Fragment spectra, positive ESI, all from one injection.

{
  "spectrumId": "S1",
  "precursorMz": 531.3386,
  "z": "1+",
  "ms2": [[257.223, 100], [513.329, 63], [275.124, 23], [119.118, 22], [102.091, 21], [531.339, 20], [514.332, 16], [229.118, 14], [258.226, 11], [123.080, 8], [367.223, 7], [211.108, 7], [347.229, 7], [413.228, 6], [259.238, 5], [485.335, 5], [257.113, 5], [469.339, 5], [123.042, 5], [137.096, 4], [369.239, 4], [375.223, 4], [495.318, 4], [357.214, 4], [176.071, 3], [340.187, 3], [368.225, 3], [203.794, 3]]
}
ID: Ion C25H47N4O8+, likely [M+H]+ of C25H46N4O8; structure open. Class: Fatty Acyls. Estimated probability 0.98. RT 5.8 min.
Peaks: m/z 102.091 C5H12NO+; m/z 119.118 C5H15N2O+; m/z 123.080 C8H11O+; m/z 137.096 C9H13O+; m/z 211.108 C10H15N2O3+; m/z 229.118 C10H17N2O4+; m/z 257.113 C11H17N2O5+; m/z 257.223 C14H29N2O2+; m/z 259.238 C14H31N2O2+; m/z 275.124 C11H19N2O6+; m/z 347.229 C15H31N4O5+; m/z 367.223 C19H31N2O5+; m/z 413.228 C20H33N2O7+; m/z 469.339 C24H45N4O5+; m/z 485.335 C24H45N4O6+; m/z 513.329 C25H45N4O7+; m/z 531.339 precursor

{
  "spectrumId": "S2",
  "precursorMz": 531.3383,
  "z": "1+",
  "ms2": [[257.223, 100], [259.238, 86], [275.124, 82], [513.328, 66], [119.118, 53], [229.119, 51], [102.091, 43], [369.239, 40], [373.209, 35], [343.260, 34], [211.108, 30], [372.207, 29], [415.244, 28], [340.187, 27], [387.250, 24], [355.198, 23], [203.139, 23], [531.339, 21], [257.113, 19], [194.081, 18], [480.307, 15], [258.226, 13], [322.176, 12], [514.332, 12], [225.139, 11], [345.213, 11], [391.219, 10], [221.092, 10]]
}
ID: Ion C25H47N4O8+, likely [M+H]+ of C25H46N4O8; structure open. Class: Fatty Acyls. Estimated probability 0.95. RT 5.3 min.
Peaks: m/z 102.091 C5H12NO+; m/z 119.118 C5H15N2O+; m/z 194.081 C10H12NO3+; m/z 203.139 C9H19N2O3+; m/z 211.108 C10H15N2O3+; m/z 221.092 C11H13N2O3+; m/z 225.139 C15H17N2+; m/z 229.119 C10H17N2O4+; m/z 257.113 C11H17N2O5+; m/z 257.223 C14H29N2O2+; m/z 259.238 C14H31N2O2+; m/z 275.124 C11H19N2O6+; m/z 340.187 C16H26N3O5+; m/z 343.260 C18H35N2O4+; m/z 345.213 C15H29N4O5+; m/z 355.198 C16H27N4O5+; m/z 369.239 C19H33N2O5+; m/z 373.209 C16H29N4O6+; m/z 387.250 C19H35N2O6+; m/z 391.219 C16H31N4O7+; m/z 415.244 C20H35N2O7+; m/z 513.328 C25H45N4O7+; m/z 531.339 precursor

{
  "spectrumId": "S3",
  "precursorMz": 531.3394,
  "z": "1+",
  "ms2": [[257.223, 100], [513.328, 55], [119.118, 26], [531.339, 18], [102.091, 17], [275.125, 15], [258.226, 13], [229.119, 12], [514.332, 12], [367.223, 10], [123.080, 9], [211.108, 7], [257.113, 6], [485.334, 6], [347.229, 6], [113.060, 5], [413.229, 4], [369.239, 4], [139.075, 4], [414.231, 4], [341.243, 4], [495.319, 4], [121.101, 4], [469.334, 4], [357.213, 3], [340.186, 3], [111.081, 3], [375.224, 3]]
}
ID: Ion C25H47N4O8+, likely [M+H]+ of C25H46N4O8; structure open. Class: Fatty Acyls. Estimated probability 0.98. RT 6.2 min.
Peaks: m/z 102.091 C5H12NO+; m/z 113.060 C6H9O2+; m/z 119.118 C5H15N2O+; m/z 123.080 C8H11O+; m/z 139.075 C8H11O2+; m/z 211.108 C10H15N2O3+; m/z 229.119 C10H17N2O4+; m/z 257.113 C11H17N2O5+; m/z 257.223 C14H29N2O2+; m/z 275.125 C11H19N2O6+; m/z 341.243 C18H33N2O4+; m/z 347.229 C15H31N4O5+; m/z 367.223 C19H31N2O5+; m/z 369.239 C19H33N2O5+; m/z 413.229 C20H33N2O7+; m/z 485.334 C24H45N4O6+; m/z 513.328 C25H45N4O7+; m/z 531.339 precursor

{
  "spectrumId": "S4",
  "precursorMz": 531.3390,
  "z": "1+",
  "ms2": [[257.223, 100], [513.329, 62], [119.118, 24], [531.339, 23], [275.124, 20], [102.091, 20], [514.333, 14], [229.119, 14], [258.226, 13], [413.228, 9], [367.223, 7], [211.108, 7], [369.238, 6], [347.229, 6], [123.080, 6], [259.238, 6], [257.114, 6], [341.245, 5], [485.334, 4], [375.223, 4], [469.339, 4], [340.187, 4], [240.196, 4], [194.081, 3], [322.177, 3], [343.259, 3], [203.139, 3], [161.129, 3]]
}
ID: Ion C25H47N4O8+, likely [M+H]+ of C25H46N4O8; structure open. Class: Fatty Acyls. Estimated probability 0.99. RT 5.6 min.
Peaks: m/z 102.091 C5H12NO+; m/z 119.118 C5H15N2O+; m/z 123.080 C8H11O+; m/z 211.108 C10H15N2O3+; m/z 229.119 C10H17N2O4+; m/z 257.114 C11H17N2O5+; m/z 257.223 C14H29N2O2+; m/z 259.238 C14H31N2O2+; m/z 275.124 C11H19N2O6+; m/z 341.245 C18H33N2O4+; m/z 347.229 C15H31N4O5+; m/z 367.223 C19H31N2O5+; m/z 369.238 C19H33N2O5+; m/z 413.228 C20H33N2O7+; m/z 485.334 C24H45N4O6+; m/z 513.329 C25H45N4O7+; m/z 531.339 precursor

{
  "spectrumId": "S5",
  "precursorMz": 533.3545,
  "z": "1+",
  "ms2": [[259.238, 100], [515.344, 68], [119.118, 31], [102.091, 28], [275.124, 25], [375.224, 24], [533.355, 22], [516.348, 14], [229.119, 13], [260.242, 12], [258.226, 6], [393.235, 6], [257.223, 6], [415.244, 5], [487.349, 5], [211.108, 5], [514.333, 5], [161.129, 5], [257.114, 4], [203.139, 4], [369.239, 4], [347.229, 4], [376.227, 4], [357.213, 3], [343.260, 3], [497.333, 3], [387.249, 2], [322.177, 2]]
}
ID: Ion C25H49N4O8+, likely [M+H]+ of C25H48N4O8; structure open. Class: Fatty Acyls. Estimated probability 1.00. RT 4.9 min.
Peaks: m/z 102.091 C5H12NO+; m/z 119.118 C5H15N2O+; m/z 161.129 C7H17N2O2+; m/z 203.139 C9H19N2O3+; m/z 211.108 C10H15N2O3+; m/z 229.119 C10H17N2O4+; m/z 257.114 C11H17N2O5+; m/z 257.223 C14H29N2O2+; m/z 259.238 C14H31N2O2+; m/z 275.124 C11H19N2O6+; m/z 375.224 C16H31N4O6+; m/z 393.235 C16H33N4O7+; m/z 415.244 C20H35N2O7+; m/z 487.349 C24H47N4O6+; m/z 515.344 C25H47N4O7+; m/z 533.355 precursor

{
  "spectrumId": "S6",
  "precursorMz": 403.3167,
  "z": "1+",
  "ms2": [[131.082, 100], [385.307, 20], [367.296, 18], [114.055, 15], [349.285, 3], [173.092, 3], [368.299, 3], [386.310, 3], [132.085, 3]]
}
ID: Ion C21H43N2O5+, likely [M+H]+ of C21H42N2O5; structure open. Class: Carboxylic acids and derivatives. Estimated probability 0.99. RT 6.1 min.
Peaks: m/z 114.055 C5H8NO2+; m/z 131.082 C5H11N2O2+; m/z 367.296 C21H39N2O3+; m/z 385.307 C21H41N2O4+

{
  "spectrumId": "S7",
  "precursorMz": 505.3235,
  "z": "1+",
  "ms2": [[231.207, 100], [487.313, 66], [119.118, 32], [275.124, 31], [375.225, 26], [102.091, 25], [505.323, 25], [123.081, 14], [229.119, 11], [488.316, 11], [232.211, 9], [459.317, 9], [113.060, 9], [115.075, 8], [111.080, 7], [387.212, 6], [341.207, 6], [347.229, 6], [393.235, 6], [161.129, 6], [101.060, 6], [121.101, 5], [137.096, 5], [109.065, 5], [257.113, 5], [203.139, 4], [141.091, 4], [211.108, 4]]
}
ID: Ion C23H45N4O8+, likely [M+H]+ of C23H44N4O8; structure open. Class: Fatty Acyls. Estimated probability 0.97. RT 5.9 min.
Peaks: m/z 101.060 C5H9O2+; m/z 102.091 C5H12NO+; m/z 109.065 C7H9O+; m/z 111.080 C7H11O+; m/z 113.060 C6H9O2+; m/z 115.075 C6H11O2+; m/z 119.118 C5H15N2O+; m/z 121.101 C9H13+; m/z 123.081 C8H11O+; m/z 137.096 C9H13O+; m/z 141.091 C8H13O2+; m/z 161.129 C7H17N2O2+; m/z 203.139 C9H19N2O3+; m/z 211.108 C10H15N2O3+; m/z 229.119 C10H17N2O4+; m/z 231.207 C12H27N2O2+; m/z 257.113 C11H17N2O5+; m/z 275.124 C11H19N2O6+; m/z 341.207 C17H29N2O5+; m/z 347.229 C15H31N4O5+; m/z 375.225 C16H31N4O6+; m/z 387.212 C18H31N2O7+; m/z 393.235 C16H33N4O7+; m/z 459.317 C22H43N4O6+; m/z 487.313 C23H43N4O7+; m/z 505.323 precursor

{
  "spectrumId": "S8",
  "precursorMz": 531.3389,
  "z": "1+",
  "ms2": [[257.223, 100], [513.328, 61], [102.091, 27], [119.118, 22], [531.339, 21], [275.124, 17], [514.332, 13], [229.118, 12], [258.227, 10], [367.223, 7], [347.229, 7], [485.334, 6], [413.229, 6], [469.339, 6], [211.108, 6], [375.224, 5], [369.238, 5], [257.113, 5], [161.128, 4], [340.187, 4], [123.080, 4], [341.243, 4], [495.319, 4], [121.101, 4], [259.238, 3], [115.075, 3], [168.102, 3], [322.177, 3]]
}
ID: Ion C25H47N4O8+, likely [M+H]+ of C25H46N4O8; structure open. Class: Fatty Acyls. Estimated probability 0.99. RT 5.7 min.
Peaks: m/z 102.091 C5H12NO+; m/z 119.118 C5H15N2O+; m/z 123.080 C8H11O+; m/z 161.128 C7H17N2O2+; m/z 211.108 C10H15N2O3+; m/z 229.118 C10H17N2O4+; m/z 257.113 C11H17N2O5+; m/z 257.223 C14H29N2O2+; m/z 275.124 C11H19N2O6+; m/z 340.187 C16H26N3O5+; m/z 347.229 C15H31N4O5+; m/z 367.223 C19H31N2O5+; m/z 369.238 C19H33N2O5+; m/z 375.224 C16H31N4O6+; m/z 413.229 C20H33N2O7+; m/z 469.339 C24H45N4O5+; m/z 485.334 C24H45N4O6+; m/z 513.328 C25H45N4O7+; m/z 531.339 precursor

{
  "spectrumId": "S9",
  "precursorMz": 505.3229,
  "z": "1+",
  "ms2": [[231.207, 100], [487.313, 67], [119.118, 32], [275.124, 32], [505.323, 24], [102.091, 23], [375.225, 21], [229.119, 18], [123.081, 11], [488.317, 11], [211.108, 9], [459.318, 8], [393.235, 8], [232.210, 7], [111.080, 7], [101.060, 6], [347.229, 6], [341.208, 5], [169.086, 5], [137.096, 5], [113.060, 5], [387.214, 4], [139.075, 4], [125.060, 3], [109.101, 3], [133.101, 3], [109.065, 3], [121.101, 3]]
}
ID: Ion C23H45N4O8+, likely [M+H]+ of C23H44N4O8; structure open. Class: Fatty Acyls. Estimated probability 0.98. RT 5.2 min.
Peaks: m/z 101.060 C5H9O2+; m/z 102.091 C5H12NO+; m/z 111.080 C7H11O+; m/z 113.060 C6H9O2+; m/z 119.118 C5H15N2O+; m/z 123.081 C8H11O+; m/z 137.096 C9H13O+; m/z 169.086 C9H13O3+; m/z 211.108 C10H15N2O3+; m/z 229.119 C10H17N2O4+; m/z 231.207 C12H27N2O2+; m/z 275.124 C11H19N2O6+; m/z 341.208 C17H29N2O5+; m/z 347.229 C15H31N4O5+; m/z 375.225 C16H31N4O6+; m/z 387.214 C18H31N2O7+; m/z 393.235 C16H33N4O7+; m/z 459.318 C22H43N4O6+; m/z 487.313 C23H43N4O7+; m/z 505.323 precursor

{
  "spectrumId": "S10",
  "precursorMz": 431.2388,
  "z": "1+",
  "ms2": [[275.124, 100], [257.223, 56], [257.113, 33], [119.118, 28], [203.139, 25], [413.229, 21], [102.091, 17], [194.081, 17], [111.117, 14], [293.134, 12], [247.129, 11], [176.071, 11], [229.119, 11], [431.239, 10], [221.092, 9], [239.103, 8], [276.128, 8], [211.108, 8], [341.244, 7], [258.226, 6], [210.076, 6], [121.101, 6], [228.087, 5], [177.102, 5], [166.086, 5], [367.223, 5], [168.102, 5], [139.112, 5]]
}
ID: Ion C20H35N2O8+, likely [M+H]+ of C20H34N2O8; structure open. Estimated probability 0.97. RT 5.0 min.
Peaks: m/z 102.091 C5H12NO+; m/z 111.117 C8H15+; m/z 119.118 C5H15N2O+; m/z 121.101 C9H13+; m/z 139.112 C9H15O+; m/z 166.086 C9H12NO2+; m/z 168.102 C9H14NO2+; m/z 176.071 C10H10NO2+; m/z 177.102 C10H13N2O+; m/z 194.081 C10H12NO3+; m/z 203.139 C9H19N2O3+; m/z 210.076 C10H12NO4+; m/z 211.108 C10H15N2O3+; m/z 221.092 C11H13N2O3+; m/z 228.087 C10H14NO5+; m/z 229.119 C10H17N2O4+; m/z 239.103 C11H15N2O4+; m/z 247.129 C10H19N2O5+; m/z 257.113 C11H17N2O5+; m/z 257.223 C14H29N2O2+; m/z 275.124 C11H19N2O6+; m/z 293.134 C11H21N2O7+; m/z 341.244 C18H33N2O4+; m/z 367.223 C19H31N2O5+; m/z 413.229 C20H33N2O7+; m/z 431.239 precursor

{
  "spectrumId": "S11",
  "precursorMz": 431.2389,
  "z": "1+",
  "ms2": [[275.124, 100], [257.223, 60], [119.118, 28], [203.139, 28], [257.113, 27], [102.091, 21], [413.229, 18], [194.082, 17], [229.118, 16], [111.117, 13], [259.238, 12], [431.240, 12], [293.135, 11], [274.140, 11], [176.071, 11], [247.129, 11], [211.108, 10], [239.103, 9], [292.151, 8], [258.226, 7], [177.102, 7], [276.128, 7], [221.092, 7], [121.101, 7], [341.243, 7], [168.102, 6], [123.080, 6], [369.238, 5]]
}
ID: Ion C20H35N2O8+, likely [M+H]+ of C20H34N2O8; structure open. Estimated probability 0.97. RT 4.9 min.
Peaks: m/z 102.091 C5H12NO+; m/z 111.117 C8H15+; m/z 119.118 C5H15N2O+; m/z 121.101 C9H13+; m/z 123.080 C8H11O+; m/z 168.102 C9H14NO2+; m/z 176.071 C10H10NO2+; m/z 177.102 C10H13N2O+; m/z 194.082 C10H12NO3+; m/z 203.139 C9H19N2O3+; m/z 211.108 C10H15N2O3+; m/z 221.092 C11H13N2O3+; m/z 229.118 C10H17N2O4+; m/z 239.103 C11H15N2O4+; m/z 247.129 C10H19N2O5+; m/z 257.113 C11H17N2O5+; m/z 257.223 C14H29N2O2+; m/z 259.238 C14H31N2O2+; m/z 275.124 C11H19N2O6+; m/z 293.135 C11H21N2O7+; m/z 341.243 C18H33N2O4+; m/z 369.238 C19H33N2O5+; m/z 413.229 C20H33N2O7+; m/z 431.240 precursor

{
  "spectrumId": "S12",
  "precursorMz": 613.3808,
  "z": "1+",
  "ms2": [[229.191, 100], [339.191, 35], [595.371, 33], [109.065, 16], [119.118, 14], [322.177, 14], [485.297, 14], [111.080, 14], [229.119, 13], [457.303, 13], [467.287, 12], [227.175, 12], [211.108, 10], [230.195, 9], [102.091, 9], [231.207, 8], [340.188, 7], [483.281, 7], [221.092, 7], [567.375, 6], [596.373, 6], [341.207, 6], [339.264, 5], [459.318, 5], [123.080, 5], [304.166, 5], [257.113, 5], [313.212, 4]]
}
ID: Ion C30H53N4O9+, likely [M+H]+ of C30H52N4O9; structure open. Class: Fatty Acyls. Estimated probability 0.99. RT 5.6 min.
Peaks: m/z 102.091 C5H12NO+; m/z 109.065 C7H9O+; m/z 111.080 C7H11O+; m/z 119.118 C5H15N2O+; m/z 123.080 C8H11O+; m/z 211.108 C10H15N2O3+; m/z 221.092 C11H13N2O3+; m/z 227.175 C12H23N2O2+; m/z 229.119 C10H17N2O4+; m/z 229.191 C12H25N2O2+; m/z 231.207 C12H27N2O2+; m/z 257.113 C11H17N2O5+; m/z 304.166 C16H22N3O3+; m/z 313.212 C16H29N2O4+; m/z 322.177 C16H24N3O4+; m/z 339.191 C17H27N2O5+; m/z 339.264 C19H35N2O3+; m/z 340.188 C16H26N3O5+; m/z 341.207 C17H29N2O5+; m/z 457.303 C22H41N4O6+; m/z 459.318 C22H43N4O6+; m/z 467.287 C23H39N4O6+; m/z 483.281 C23H39N4O7+; m/z 485.297 C23H41N4O7+; m/z 567.375 C29H51N4O7+; m/z 595.371 C30H51N4O8+

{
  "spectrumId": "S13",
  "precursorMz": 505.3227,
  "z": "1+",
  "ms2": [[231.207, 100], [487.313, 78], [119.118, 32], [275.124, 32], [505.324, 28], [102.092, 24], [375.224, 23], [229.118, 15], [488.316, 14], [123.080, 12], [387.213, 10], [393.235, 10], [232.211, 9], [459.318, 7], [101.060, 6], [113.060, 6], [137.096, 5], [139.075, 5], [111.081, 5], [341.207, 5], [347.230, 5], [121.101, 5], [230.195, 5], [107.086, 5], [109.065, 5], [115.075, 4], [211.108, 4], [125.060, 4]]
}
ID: Ion C23H45N4O8+, likely [M+H]+ of C23H44N4O8; structure open. Class: Fatty Acyls. Estimated probability 0.97. RT 6.2 min.
Peaks: m/z 101.060 C5H9O2+; m/z 102.092 C5H12NO+; m/z 107.086 C8H11+; m/z 109.065 C7H9O+; m/z 111.081 C7H11O+; m/z 113.060 C6H9O2+; m/z 115.075 C6H11O2+; m/z 119.118 C5H15N2O+; m/z 121.101 C9H13+; m/z 123.080 C8H11O+; m/z 137.096 C9H13O+; m/z 139.075 C8H11O2+; m/z 229.118 C10H17N2O4+; m/z 231.207 C12H27N2O2+; m/z 275.124 C11H19N2O6+; m/z 341.207 C17H29N2O5+; m/z 347.230 C15H31N4O5+; m/z 375.224 C16H31N4O6+; m/z 387.213 C18H31N2O7+; m/z 393.235 C16H33N4O7+; m/z 459.318 C22H43N4O6+; m/z 487.313 C23H43N4O7+; m/z 505.324 precursor

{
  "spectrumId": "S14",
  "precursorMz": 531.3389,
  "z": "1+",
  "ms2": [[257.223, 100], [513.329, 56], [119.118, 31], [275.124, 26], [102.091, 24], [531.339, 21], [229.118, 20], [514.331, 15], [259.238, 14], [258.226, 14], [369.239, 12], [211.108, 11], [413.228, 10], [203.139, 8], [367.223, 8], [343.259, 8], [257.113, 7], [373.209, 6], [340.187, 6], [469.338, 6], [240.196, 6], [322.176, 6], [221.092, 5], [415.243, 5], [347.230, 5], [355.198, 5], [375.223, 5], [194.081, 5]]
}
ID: Ion C25H47N4O8+, likely [M+H]+ of C25H46N4O8; structure open. Class: Fatty Acyls. Estimated probability 0.98. RT 5.4 min.
Peaks: m/z 102.091 C5H12NO+; m/z 119.118 C5H15N2O+; m/z 194.081 C10H12NO3+; m/z 203.139 C9H19N2O3+; m/z 211.108 C10H15N2O3+; m/z 221.092 C11H13N2O3+; m/z 229.118 C10H17N2O4+; m/z 240.196 C14H26NO2+; m/z 257.113 C11H17N2O5+; m/z 257.223 C14H29N2O2+; m/z 259.238 C14H31N2O2+; m/z 275.124 C11H19N2O6+; m/z 340.187 C16H26N3O5+; m/z 343.259 C18H35N2O4+; m/z 347.230 C15H31N4O5+; m/z 355.198 C16H27N4O5+; m/z 367.223 C19H31N2O5+; m/z 369.239 C19H33N2O5+; m/z 373.209 C16H29N4O6+; m/z 375.223 C16H31N4O6+; m/z 413.228 C20H33N2O7+; m/z 415.243 C20H35N2O7+; m/z 469.338 C24H45N4O5+; m/z 513.329 C25H45N4O7+; m/z 531.339 precursor

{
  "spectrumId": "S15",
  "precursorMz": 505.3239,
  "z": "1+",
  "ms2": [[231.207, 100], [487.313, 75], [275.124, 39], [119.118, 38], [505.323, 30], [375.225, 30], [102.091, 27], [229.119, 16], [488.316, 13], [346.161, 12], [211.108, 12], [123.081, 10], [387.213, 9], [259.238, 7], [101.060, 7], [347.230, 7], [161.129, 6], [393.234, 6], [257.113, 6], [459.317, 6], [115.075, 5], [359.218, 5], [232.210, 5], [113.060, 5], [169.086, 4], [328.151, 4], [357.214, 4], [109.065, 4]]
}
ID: Ion C23H45N4O8+, likely [M+H]+ of C23H44N4O8; structure open. Class: Fatty Acyls. Estimated probability 0.98. RT 5.0 min.
Peaks: m/z 101.060 C5H9O2+; m/z 102.091 C5H12NO+; m/z 109.065 C7H9O+; m/z 113.060 C6H9O2+; m/z 115.075 C6H11O2+; m/z 119.118 C5H15N2O+; m/z 123.081 C8H11O+; m/z 161.129 C7H17N2O2+; m/z 169.086 C9H13O3+; m/z 211.108 C10H15N2O3+; m/z 229.119 C10H17N2O4+; m/z 231.207 C12H27N2O2+; m/z 257.113 C11H17N2O5+; m/z 259.238 C14H31N2O2+; m/z 275.124 C11H19N2O6+; m/z 346.161 C14H24N3O7+; m/z 347.230 C15H31N4O5+; m/z 357.214 C16H29N4O5+; m/z 359.218 C17H31N2O6+; m/z 375.225 C16H31N4O6+; m/z 387.213 C18H31N2O7+; m/z 393.234 C16H33N4O7+; m/z 459.317 C22H43N4O6+; m/z 487.313 C23H43N4O7+; m/z 505.323 precursor

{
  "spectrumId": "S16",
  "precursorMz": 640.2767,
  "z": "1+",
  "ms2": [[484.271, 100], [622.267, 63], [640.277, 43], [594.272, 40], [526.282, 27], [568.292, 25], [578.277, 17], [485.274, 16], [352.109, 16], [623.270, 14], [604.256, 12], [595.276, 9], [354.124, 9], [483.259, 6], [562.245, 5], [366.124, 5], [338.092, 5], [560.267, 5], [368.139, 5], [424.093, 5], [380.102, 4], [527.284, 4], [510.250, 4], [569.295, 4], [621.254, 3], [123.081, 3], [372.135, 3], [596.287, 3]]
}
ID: Level 4: C32H38FN5O8 | [M+H]+. RT 5.7 min.
Peaks: m/z 338.092 C21H12N3O2+; m/z 354.124 C22H16N3O2+; m/z 366.124 C20H17FN3O3+; m/z 424.093 C21H15FN3O6+; m/z 568.292 C30H39FN5O5+; m/z 578.277 C31H37FN5O5+; m/z 594.272 C31H37FN5O6+; m/z 604.256 C32H35FN5O6+; m/z 622.267 C32H37FN5O7+; m/z 640.277 precursor

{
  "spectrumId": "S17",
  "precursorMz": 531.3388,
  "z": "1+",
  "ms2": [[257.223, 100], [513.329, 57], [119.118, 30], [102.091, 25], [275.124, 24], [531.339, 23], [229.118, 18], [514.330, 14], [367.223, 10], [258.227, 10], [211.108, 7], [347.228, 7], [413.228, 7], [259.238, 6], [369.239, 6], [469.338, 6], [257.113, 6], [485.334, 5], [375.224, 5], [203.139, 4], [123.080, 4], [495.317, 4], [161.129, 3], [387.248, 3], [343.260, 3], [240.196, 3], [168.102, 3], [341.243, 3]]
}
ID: Ion C25H47N4O8+, likely [M+H]+ of C25H46N4O8; structure open. Class: Fatty Acyls. Estimated probability 0.99. RT 5.5 min.
Peaks: m/z 102.091 C5H12NO+; m/z 119.118 C5H15N2O+; m/z 203.139 C9H19N2O3+; m/z 211.108 C10H15N2O3+; m/z 229.118 C10H17N2O4+; m/z 257.113 C11H17N2O5+; m/z 257.223 C14H29N2O2+; m/z 259.238 C14H31N2O2+; m/z 275.124 C11H19N2O6+; m/z 347.228 C15H31N4O5+; m/z 367.223 C19H31N2O5+; m/z 369.239 C19H33N2O5+; m/z 375.224 C16H31N4O6+; m/z 413.228 C20H33N2O7+; m/z 469.338 C24H45N4O5+; m/z 485.334 C24H45N4O6+; m/z 513.329 C25H45N4O7+; m/z 531.339 precursor

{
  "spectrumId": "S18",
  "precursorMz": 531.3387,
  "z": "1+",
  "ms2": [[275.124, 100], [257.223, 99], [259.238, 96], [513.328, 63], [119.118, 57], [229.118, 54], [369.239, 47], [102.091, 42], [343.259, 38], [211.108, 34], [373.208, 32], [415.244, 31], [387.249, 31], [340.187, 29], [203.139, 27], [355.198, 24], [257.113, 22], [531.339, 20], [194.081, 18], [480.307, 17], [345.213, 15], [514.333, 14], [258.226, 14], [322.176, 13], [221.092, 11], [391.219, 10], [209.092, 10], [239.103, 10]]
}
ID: Ion C25H47N4O8+, likely [M+H]+ of C25H46N4O8; structure open. Class: Fatty Acyls. Estimated probability 0.95. RT 5.2 min.
Peaks: m/z 102.091 C5H12NO+; m/z 119.118 C5H15N2O+; m/z 194.081 C10H12NO3+; m/z 203.139 C9H19N2O3+; m/z 209.092 C10H13N2O3+; m/z 211.108 C10H15N2O3+; m/z 221.092 C11H13N2O3+; m/z 229.118 C10H17N2O4+; m/z 239.103 C11H15N2O4+; m/z 257.113 C11H17N2O5+; m/z 257.223 C14H29N2O2+; m/z 259.238 C14H31N2O2+; m/z 275.124 C11H19N2O6+; m/z 340.187 C16H26N3O5+; m/z 343.259 C18H35N2O4+; m/z 345.213 C15H29N4O5+; m/z 355.198 C16H27N4O5+; m/z 369.239 C19H33N2O5+; m/z 373.208 C16H29N4O6+; m/z 387.249 C19H35N2O6+; m/z 391.219 C16H31N4O7+; m/z 415.244 C20H35N2O7+; m/z 513.328 C25H45N4O7+; m/z 531.339 precursor

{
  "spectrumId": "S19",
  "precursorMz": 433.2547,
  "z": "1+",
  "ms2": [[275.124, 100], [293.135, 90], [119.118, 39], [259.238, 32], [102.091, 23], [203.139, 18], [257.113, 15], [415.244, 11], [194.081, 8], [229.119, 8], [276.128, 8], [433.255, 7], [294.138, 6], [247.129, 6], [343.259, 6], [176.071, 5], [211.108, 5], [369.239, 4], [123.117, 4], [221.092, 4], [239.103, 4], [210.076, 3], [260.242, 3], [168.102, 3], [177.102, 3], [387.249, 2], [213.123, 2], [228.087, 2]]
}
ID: Ion C20H37N2O8+, likely [M+H]+ of C20H36N2O8; structure open. Estimated probability 1.00. RT 5.1 min.
Peaks: m/z 102.091 C5H12NO+; m/z 119.118 C5H15N2O+; m/z 123.117 C9H15+; m/z 176.071 C10H10NO2+; m/z 194.081 C10H12NO3+; m/z 203.139 C9H19N2O3+; m/z 211.108 C10H15N2O3+; m/z 229.119 C10H17N2O4+; m/z 247.129 C10H19N2O5+; m/z 257.113 C11H17N2O5+; m/z 259.238 C14H31N2O2+; m/z 275.124 C11H19N2O6+; m/z 293.135 C11H21N2O7+; m/z 343.259 C18H35N2O4+; m/z 369.239 C19H33N2O5+; m/z 415.244 C20H35N2O7+; m/z 433.255 precursor

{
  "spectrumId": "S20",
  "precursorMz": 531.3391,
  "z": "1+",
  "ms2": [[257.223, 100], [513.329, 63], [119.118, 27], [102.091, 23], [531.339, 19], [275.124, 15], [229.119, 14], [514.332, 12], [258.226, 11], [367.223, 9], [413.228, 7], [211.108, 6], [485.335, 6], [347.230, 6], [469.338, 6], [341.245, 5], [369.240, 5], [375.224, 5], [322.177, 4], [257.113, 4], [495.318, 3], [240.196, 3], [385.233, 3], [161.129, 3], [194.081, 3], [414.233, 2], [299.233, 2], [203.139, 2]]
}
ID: Ion C25H47N4O8+, likely [M+H]+ of C25H46N4O8; structure open. Class: Fatty Acyls. Estimated probability 0.99. RT 5.0 min.
Peaks: m/z 102.091 C5H12NO+; m/z 119.118 C5H15N2O+; m/z 211.108 C10H15N2O3+; m/z 229.119 C10H17N2O4+; m/z 257.113 C11H17N2O5+; m/z 257.223 C14H29N2O2+; m/z 275.124 C11H19N2O6+; m/z 341.245 C18H33N2O4+; m/z 347.230 C15H31N4O5+; m/z 367.223 C19H31N2O5+; m/z 369.240 C19H33N2O5+; m/z 375.224 C16H31N4O6+; m/z 413.228 C20H33N2O7+; m/z 469.338 C24H45N4O5+; m/z 485.335 C24H45N4O6+; m/z 513.329 C25H45N4O7+; m/z 531.339 precursor

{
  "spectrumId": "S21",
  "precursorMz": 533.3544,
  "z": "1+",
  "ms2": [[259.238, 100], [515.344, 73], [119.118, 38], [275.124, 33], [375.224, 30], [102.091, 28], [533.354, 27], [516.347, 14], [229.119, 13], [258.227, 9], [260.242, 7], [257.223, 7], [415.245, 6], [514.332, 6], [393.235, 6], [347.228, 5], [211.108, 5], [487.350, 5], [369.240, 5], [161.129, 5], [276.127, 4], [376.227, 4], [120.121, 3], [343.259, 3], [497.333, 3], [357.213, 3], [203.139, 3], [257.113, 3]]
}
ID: Ion C25H49N4O8+, likely [M+H]+ of C25H48N4O8; structure open. Class: Fatty Acyls. Estimated probability 1.00. RT 5.1 min.
Peaks: m/z 102.091 C5H12NO+; m/z 119.118 C5H15N2O+; m/z 161.129 C7H17N2O2+; m/z 211.108 C10H15N2O3+; m/z 229.119 C10H17N2O4+; m/z 257.223 C14H29N2O2+; m/z 259.238 C14H31N2O2+; m/z 275.124 C11H19N2O6+; m/z 347.228 C15H31N4O5+; m/z 375.224 C16H31N4O6+; m/z 393.235 C16H33N4O7+; m/z 415.245 C20H35N2O7+; m/z 487.350 C24H47N4O6+; m/z 515.344 C25H47N4O7+; m/z 533.354 precursor

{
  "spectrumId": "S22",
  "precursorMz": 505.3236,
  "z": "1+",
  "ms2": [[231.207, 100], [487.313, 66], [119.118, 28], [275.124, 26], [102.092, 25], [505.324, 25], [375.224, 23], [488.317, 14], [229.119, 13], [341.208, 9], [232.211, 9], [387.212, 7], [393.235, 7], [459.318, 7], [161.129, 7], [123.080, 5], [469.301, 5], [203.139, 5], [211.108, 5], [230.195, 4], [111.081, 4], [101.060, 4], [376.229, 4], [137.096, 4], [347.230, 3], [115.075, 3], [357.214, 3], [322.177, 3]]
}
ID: Ion C23H45N4O8+, likely [M+H]+ of C23H44N4O8; structure open. Class: Fatty Acyls. Estimated probability 0.99. RT 4.9 min.
Peaks: m/z 102.092 C5H12NO+; m/z 111.081 C7H11O+; m/z 119.118 C5H15N2O+; m/z 123.080 C8H11O+; m/z 161.129 C7H17N2O2+; m/z 203.139 C9H19N2O3+; m/z 211.108 C10H15N2O3+; m/z 229.119 C10H17N2O4+; m/z 231.207 C12H27N2O2+; m/z 275.124 C11H19N2O6+; m/z 341.208 C17H29N2O5+; m/z 375.224 C16H31N4O6+; m/z 387.212 C18H31N2O7+; m/z 393.235 C16H33N4O7+; m/z 459.318 C22H43N4O6+; m/z 469.301 C23H41N4O6+; m/z 487.313 C23H43N4O7+; m/z 505.324 precursor

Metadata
Species: Bacillus sp. OV752
MS platform: Q Exactive
Study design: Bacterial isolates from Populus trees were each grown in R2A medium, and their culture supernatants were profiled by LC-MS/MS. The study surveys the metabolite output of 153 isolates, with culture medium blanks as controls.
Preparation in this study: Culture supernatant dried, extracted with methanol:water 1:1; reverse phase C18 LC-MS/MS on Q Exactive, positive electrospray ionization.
Material: culture supernatant
Strain: Bacillus sp. OV752
Extract: methanol-water (1:1)
Method: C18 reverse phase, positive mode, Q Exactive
Medium: R2A
Title: Populus trees 153 microbial isolates
